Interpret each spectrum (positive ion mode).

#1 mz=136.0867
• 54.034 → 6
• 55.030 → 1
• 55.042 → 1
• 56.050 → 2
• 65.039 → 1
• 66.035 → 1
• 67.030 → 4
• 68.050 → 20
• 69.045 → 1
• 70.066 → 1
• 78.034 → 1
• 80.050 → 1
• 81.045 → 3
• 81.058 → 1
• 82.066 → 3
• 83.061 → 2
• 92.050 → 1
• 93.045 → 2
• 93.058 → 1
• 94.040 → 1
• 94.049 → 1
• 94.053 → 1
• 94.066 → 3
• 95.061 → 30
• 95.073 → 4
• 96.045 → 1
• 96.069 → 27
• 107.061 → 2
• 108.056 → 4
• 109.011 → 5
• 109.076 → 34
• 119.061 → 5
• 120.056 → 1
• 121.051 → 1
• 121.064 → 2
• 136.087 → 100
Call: Ion formula C7H10N3+; adduct and structure open. (p = 1.00). Eluted at 1043 s.
Fragment ions: 54.034 C3H4N+ loss of C4H6N2 | 56.050 C3H6N+ loss of C4H4N2 | 67.030 C3H3N2+ loss of C4H7N | 68.050 C4H6N+ loss of C3H4N2 | 81.045 C4H5N2+ loss of C3H5N | 82.066 C5H8N+ loss of C2H2N2 | 83.061 C4H7N2+ loss of C3H3N | 92.050 C6H6N+ loss of CH4N2 | 93.045 C5H5N2+ loss of C2H5N | 94.066 C6H8N+ loss of CH2N2 | 95.061 C5H7N2+ loss of C2H3N | 107.061 C6H7N2+ loss of CH3N | 108.056 C5H6N3+ loss of C2H4 | 109.076 C6H9N2+ loss of HCN | 119.061 C7H7N2+ loss of NH3 | 136.087 C7H10N3+ (precursor)

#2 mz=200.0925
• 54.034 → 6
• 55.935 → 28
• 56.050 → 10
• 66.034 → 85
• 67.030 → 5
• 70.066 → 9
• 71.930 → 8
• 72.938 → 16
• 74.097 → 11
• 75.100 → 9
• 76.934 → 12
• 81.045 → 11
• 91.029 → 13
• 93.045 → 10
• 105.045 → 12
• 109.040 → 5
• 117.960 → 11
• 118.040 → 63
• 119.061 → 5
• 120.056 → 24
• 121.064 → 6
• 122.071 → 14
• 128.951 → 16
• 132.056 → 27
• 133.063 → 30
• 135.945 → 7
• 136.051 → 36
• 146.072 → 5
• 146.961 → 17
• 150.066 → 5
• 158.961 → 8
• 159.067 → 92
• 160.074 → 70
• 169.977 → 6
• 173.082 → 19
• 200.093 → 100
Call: Ion formula C10H10N5+; adduct and structure open. (p = 0.98). Eluted at 1044 s.
Fragment ions: 54.034 C3H4N+ loss of C7H6N4 | 56.050 C3H6N+ loss of C7H4N4 | 66.034 C4H4N+ loss of C6H6N4 | 67.030 C3H3N2+ loss of C7H7N3 | 81.045 C4H5N2+ loss of C6H5N3 | 91.029 C5H3N2+ loss of C5H7N3 | 93.045 C5H5N2+ loss of C5H5N3 | 105.045 C6H5N2+ loss of C4H5N3 | 118.040 C6H4N3+ loss of C4H6N2 | 119.061 C7H7N2+ loss of C3H3N3 | 120.056 C6H6N3+ loss of C4H4N2 | 122.071 C6H8N3+ loss of C4H2N2 | 132.056 C7H6N3+ loss of C3H4N2 | 133.063 C7H7N3+• | 146.072 C8H8N3+ loss of C2H2N2 | 159.067 C8H7N4+ loss of C2H3N | 160.074 C8H8N4+• | 173.082 C9H9N4+ loss of HCN | 200.093 C10H10N5+ (precursor)

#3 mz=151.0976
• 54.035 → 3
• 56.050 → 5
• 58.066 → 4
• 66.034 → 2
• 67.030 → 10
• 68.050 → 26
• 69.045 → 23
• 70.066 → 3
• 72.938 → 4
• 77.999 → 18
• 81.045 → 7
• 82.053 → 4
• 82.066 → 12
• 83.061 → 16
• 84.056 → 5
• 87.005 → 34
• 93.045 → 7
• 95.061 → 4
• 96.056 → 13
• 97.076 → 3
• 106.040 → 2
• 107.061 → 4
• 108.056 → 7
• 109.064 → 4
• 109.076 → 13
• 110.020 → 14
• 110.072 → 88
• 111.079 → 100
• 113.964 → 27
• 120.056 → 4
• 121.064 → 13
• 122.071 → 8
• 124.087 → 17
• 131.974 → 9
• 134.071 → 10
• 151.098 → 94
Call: Ion formula C7H11N4+; adduct and structure open. (p = 0.94). Eluted at 1044 s.
Fragment ions: 56.050 C3H6N+ loss of C4H5N3 | 67.030 C3H3N2+ loss of C4H8N2 | 68.050 C4H6N+ loss of C3H5N3 | 69.045 C3H5N2+ loss of C4H6N2 | 81.045 C4H5N2+ loss of C3H6N2 | 82.066 C5H8N+ loss of C2H3N3 | 83.061 C4H7N2+ loss of C3H4N2 | 84.056 C3H6N3+ loss of C4H5N | 93.045 C5H5N2+ loss of C2H6N2 | 96.056 C4H6N3+ loss of C3H5N | 107.061 C6H7N2+ loss of CH4N2 | 108.056 C5H6N3+ loss of C2H5N | 109.076 C6H9N2+ loss of CH2N2 | 110.072 C5H8N3+ loss of C2H3N | 120.056 C6H6N3+ loss of CH5N | 121.064 C6H7N3+• | 122.071 C6H8N3+ loss of CH3N | 124.087 C6H10N3+ loss of HCN | 134.071 C7H8N3+ loss of NH3 | 151.098 C7H11N4+ (precursor)

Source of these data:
Source: Arabidopsis thaliana
Mass spectrometer: Q Exactive
Study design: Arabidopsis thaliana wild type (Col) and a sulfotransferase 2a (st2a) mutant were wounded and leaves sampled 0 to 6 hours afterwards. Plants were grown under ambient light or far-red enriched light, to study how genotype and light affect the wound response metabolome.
Material: leaves
Treatment: wounding
Time: 3 h after wounding
Setting: far-red enriched light
Genotype: wild type (Col)
Method: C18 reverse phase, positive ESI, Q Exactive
Extract: methanol-water (1:1)
Study: Athaliana WT mutant 0-6h positive mode
